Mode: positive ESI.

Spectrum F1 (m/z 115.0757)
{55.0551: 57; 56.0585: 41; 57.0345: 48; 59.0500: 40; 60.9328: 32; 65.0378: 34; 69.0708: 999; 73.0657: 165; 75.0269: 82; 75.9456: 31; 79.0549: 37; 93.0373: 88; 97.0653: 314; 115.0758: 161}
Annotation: Peaks explained: 97.0653 C6H9O+, 73.0657 C4H9O+, 69.0708 C5H9+, 57.0345 C3H5O+, 55.0551 C4H7+. C6H11O2+; most likely C6H10O2 as [M+H]+. No structure assigned. Likely class: Lactones. Confidence 0.95. Eluted at 19.7 min.

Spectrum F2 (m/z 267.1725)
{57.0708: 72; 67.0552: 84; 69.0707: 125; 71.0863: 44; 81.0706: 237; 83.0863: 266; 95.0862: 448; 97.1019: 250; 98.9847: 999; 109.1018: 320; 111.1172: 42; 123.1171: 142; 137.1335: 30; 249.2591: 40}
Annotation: Main product ions: 109.1018 C8H13+, 98.9847 H4O4P+, 95.0862 C7H11+, 83.0863 C6H11+. C12H28O4P+; most likely C12H27O4P as [M+H]+. No structure assigned. Likely class: Organic phosphoric acids and derivatives. Confidence 0.96. Eluted at 19.8 min.
Ranked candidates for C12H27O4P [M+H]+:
- Dodecyl dihydrogen phosphate, CCCCCCCCCCCCOP(=O)(O)O 20%
- something else 80%

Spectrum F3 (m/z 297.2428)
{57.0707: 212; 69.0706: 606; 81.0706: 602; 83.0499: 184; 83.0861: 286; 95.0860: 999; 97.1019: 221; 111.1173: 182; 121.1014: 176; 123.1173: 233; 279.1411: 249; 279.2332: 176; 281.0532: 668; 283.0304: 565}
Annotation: Peaks explained: 95.0860 C7H11+, 81.0706 C6H9+, 69.0706 C5H9+. Ion formula C18H33O3+; adduct and structure open. Confidence 1.00. Eluted at 19.3 min.

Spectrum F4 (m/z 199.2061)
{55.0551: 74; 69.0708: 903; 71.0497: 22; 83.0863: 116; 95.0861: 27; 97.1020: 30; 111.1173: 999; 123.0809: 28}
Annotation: Fragment formulas: 111.1173 C8H15+, 83.0863 C6H11+, 69.0708 C5H9+, 55.0551 C4H7+. C13H27O+; most likely C13H26O as [M+H]+. No structure assigned. Confidence 0.95. Eluted at 19.4 min.

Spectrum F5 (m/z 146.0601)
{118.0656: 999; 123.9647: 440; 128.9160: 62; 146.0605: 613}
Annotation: Ion formula C9H8NO+; adduct and structure open. Confidence 1.00. Eluted at 19.8 min.

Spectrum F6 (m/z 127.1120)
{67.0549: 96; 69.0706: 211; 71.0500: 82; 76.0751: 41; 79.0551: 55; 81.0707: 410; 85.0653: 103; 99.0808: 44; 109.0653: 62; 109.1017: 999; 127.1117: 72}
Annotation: Assigned ions: 109.1017 C8H13+, 85.0653 C5H9O+, 81.0707 C6H9+, 69.0706 C5H9+. C8H15O+; most likely C8H14O as [M+H]+. No structure assigned. Confidence 0.85. Eluted at 19.6 min.

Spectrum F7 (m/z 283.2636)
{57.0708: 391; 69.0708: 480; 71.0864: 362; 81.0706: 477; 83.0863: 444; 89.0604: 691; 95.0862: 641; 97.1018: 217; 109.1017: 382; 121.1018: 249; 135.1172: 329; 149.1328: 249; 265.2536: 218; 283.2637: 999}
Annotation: Assigned ions: 95.0862 C7H11+, 83.0863 C6H11+, 81.0706 C6H9+, 69.0708 C5H9+. C18H35O2+; most likely C18H34O2 as [M+H]+. No structure assigned. Confidence 0.82. Eluted at 19.5 min.

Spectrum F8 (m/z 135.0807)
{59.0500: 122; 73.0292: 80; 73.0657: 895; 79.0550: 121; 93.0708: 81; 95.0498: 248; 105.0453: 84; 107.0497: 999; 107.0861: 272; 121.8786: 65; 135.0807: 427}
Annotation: Fragments: 107.0861 C8H11+, 107.0497 C7H7O+, 95.0498 C6H7O+, 93.0708 C7H9+, 79.0550 C6H7+, 59.0500 C3H7O+. Ion formula C9H11O+; adduct and structure open. Confidence 1.00. Eluted at 19.3 min.

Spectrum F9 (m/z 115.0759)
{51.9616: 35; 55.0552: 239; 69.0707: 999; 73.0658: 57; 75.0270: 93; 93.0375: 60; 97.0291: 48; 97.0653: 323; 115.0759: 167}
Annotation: Main product ions: 97.0653 C6H9O+, 73.0658 C4H9O+, 69.0707 C5H9+, 55.0552 C4H7+. C6H11O2+; most likely C6H10O2 as [M+H]+. No structure assigned. Confidence 0.97. Eluted at 20.0 min.
Ranked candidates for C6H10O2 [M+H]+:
- hex-4-enoic acid, CC=CCCC(=O)O 7%
- 4-methyl-4-pentenoic acid, C=C(C)CCC(=O)O 5%
- Hexane-2,5-dione, CC(=O)CCC(C)=O 5%
- something else 83%

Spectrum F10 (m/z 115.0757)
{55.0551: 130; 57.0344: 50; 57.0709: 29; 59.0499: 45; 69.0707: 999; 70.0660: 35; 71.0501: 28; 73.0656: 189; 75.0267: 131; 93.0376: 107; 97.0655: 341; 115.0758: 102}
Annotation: Fragments: 97.0655 C6H9O+, 73.0656 C4H9O+, 69.0707 C5H9+, 59.0499 C3H7O+, 57.0344 C3H5O+, 55.0551 C4H7+. C6H11O2+; most likely C6H10O2 as [M+H]+. No structure assigned. Confidence 0.98. Eluted at 19.4 min.
Ranked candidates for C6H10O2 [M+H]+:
- hex-4-enoic acid, CC=CCCC(=O)O 7%
- 4-methyl-4-pentenoic acid, C=C(C)CCC(=O)O 5%
- Hexane-2,5-dione, CC(=O)CCC(C)=O 5%
- something else 83%

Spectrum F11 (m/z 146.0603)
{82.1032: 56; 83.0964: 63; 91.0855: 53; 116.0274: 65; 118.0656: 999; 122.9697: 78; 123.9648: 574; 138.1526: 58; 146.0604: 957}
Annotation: Ion formula C9H8NO+; adduct and structure open. Likely class: Indoles and derivatives. Confidence 0.95. Eluted at 19.3 min.

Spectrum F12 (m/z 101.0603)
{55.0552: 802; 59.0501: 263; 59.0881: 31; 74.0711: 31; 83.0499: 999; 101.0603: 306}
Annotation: Fragment formulas: 83.0499 C5H7O+, 59.0501 C3H7O+, 55.0552 C4H7+. C5H9O2+; most likely C5H8O2 as [M+H]+. No structure assigned. Likely class: Lactones. Confidence 1.00. Eluted at 20.0 min.
Ranked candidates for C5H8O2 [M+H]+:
- Gamma-Valerolactone, CC1CCC(=O)O1 27%
- 4-ethyloxetan-2-one, CCC1CC(=O)O1 4%
- 5-valerolactone, O=C1CCCCO1 4%
- pent-2-enoic acid, CCC=CC(=O)O 4%
- something else 61%

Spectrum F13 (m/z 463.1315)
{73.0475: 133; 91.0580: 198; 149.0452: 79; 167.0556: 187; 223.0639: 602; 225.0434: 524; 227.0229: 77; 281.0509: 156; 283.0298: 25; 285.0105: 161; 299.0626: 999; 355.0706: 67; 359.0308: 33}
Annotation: Assigned ions: 359.0308 C17H9F2N2O3S+, 355.0706 C19H10F3N2O2+, 91.0580 C4H11S+. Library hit: CC1CN(c2ccc(OC(F)(F)F)cc2)CC(C)N1S(=O)(=O)c1cccc2c1CC(C(=O)O)C2; C23H25F3N2O5S; [M+H-2H2O]+. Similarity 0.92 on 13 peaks. Eluted at 19.4 min.

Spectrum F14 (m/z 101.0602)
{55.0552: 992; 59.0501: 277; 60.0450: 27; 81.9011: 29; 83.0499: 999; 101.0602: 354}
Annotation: Peaks explained: 83.0499 C5H7O+, 59.0501 C3H7O+, 55.0552 C4H7+. C5H9O2+; most likely C5H8O2 as [M+H]+. No structure assigned. Likely class: Lactones. Confidence 1.00. Eluted at 19.7 min.
Ranked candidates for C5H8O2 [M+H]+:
- Gamma-Valerolactone, CC1CCC(=O)O1 27%
- 4-ethyloxetan-2-one, CCC1CC(=O)O1 4%
- 5-valerolactone, O=C1CCCCO1 4%
- pent-2-enoic acid, CCC=CC(=O)O 4%
- something else 61%

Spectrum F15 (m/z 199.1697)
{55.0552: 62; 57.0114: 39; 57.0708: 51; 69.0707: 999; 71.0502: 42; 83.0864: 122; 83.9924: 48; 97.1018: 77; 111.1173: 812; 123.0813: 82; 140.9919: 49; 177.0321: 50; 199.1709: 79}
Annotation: Fragments: 111.1173 C8H15+, 69.0707 C5H9+. Ion formula C12H23O2+; adduct and structure open. Confidence 0.94. Eluted at 19.6 min.

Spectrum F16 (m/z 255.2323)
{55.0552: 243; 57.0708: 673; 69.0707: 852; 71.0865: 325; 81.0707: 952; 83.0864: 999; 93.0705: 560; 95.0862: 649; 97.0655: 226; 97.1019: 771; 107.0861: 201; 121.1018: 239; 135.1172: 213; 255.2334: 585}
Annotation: Main product ions: 97.1019 C7H13+, 83.0864 C6H11+, 81.0707 C6H9+, 69.0707 C5H9+. Ion formula C16H31O2+; adduct and structure open. Likely class: Fatty Acyls. Confidence 1.00. Eluted at 19.3 min.

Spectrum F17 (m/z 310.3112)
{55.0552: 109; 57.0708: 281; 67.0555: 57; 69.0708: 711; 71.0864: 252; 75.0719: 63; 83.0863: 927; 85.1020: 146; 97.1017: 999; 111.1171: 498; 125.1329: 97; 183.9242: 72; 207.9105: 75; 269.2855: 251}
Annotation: Ion formula C20H40NO+; adduct and structure open. Confidence 1.00. Eluted at 20.0 min.

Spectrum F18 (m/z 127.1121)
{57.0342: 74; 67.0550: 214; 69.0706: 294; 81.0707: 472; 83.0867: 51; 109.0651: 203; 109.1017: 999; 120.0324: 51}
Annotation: Fragment formulas: 109.1017 C8H13+, 83.0867 C6H11+, 81.0707 C6H9+, 69.0706 C5H9+, 67.0550 C5H7+, 57.0342 C3H5O+. C8H15O+; most likely C8H14O as [M+H]+. No structure assigned. Confidence 0.84. Eluted at 19.3 min.

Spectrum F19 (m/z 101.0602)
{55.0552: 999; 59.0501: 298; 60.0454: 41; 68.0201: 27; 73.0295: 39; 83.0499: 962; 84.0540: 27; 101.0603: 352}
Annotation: Fragment formulas: 83.0499 C5H7O+, 59.0501 C3H7O+, 55.0552 C4H7+. C5H9O2+; most likely C5H8O2 as [M+H]+. No structure assigned. Likely class: Lactones. Confidence 0.95. Eluted at 19.5 min.
Ranked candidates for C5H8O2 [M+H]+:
- 5-valerolactone, O=C1CCCCO1 47%
- pent-2-enoic acid, CCC=CC(=O)O 9%
- 4-ethyloxetan-2-one, CCC1CC(=O)O1 5%
- something else 39%

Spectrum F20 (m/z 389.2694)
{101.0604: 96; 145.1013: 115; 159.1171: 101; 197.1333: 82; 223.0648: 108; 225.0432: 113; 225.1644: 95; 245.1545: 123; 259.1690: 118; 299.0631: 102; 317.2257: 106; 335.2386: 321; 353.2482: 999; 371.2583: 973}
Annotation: Fragment formulas: 371.2583 C24H35O3+, 353.2482 C24H33O2+, 335.2386 C24H31O+, 245.1545 C16H21O2+. Ion formula C24H37O4+; adduct and structure open. Likely class: Steroids and steroid derivatives. Confidence 1.00. Eluted at 19.6 min.

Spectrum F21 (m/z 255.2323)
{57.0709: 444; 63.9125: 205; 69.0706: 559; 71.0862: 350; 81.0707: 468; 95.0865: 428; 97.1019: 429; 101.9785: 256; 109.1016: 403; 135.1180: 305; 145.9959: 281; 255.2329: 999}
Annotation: Assigned ions: 97.1019 C7H13+, 81.0707 C6H9+, 69.0706 C5H9+, 57.0709 C4H9+. Ion formula C16H31O2+; adduct and structure open. Confidence 1.00. Eluted at 19.9 min.

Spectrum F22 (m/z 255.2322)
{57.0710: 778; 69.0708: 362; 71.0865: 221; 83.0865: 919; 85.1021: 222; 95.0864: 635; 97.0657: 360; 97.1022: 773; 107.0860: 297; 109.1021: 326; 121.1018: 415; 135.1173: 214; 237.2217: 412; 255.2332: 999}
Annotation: Peaks explained: 83.0865 C6H11+, 57.0710 C4H9+. Ion formula C16H31O2+; adduct and structure open. Confidence 1.00. Eluted at 19.6 min.

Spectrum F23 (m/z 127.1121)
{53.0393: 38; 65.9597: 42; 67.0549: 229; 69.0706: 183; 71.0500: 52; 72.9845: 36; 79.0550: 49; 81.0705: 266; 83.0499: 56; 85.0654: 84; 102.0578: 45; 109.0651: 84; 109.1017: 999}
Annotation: Peaks explained: 109.1017 C8H13+, 85.0654 C5H9O+, 83.0499 C5H7O+, 81.0705 C6H9+, 69.0706 C5H9+, 67.0549 C5H7+. C8H15O+; most likely C8H14O as [M+H]+. No structure assigned. Confidence 0.84. Eluted at 19.9 min.

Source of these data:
Species: Mus musculus
Mass spectrometer: Q-Exactive
Study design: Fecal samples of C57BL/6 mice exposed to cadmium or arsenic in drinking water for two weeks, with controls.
Medium: drinking water
Method: nanoLC Q-Exactive positive DDA
Material: feces
Strain: C57BL/6
Time: 2 weeks exposure
Title: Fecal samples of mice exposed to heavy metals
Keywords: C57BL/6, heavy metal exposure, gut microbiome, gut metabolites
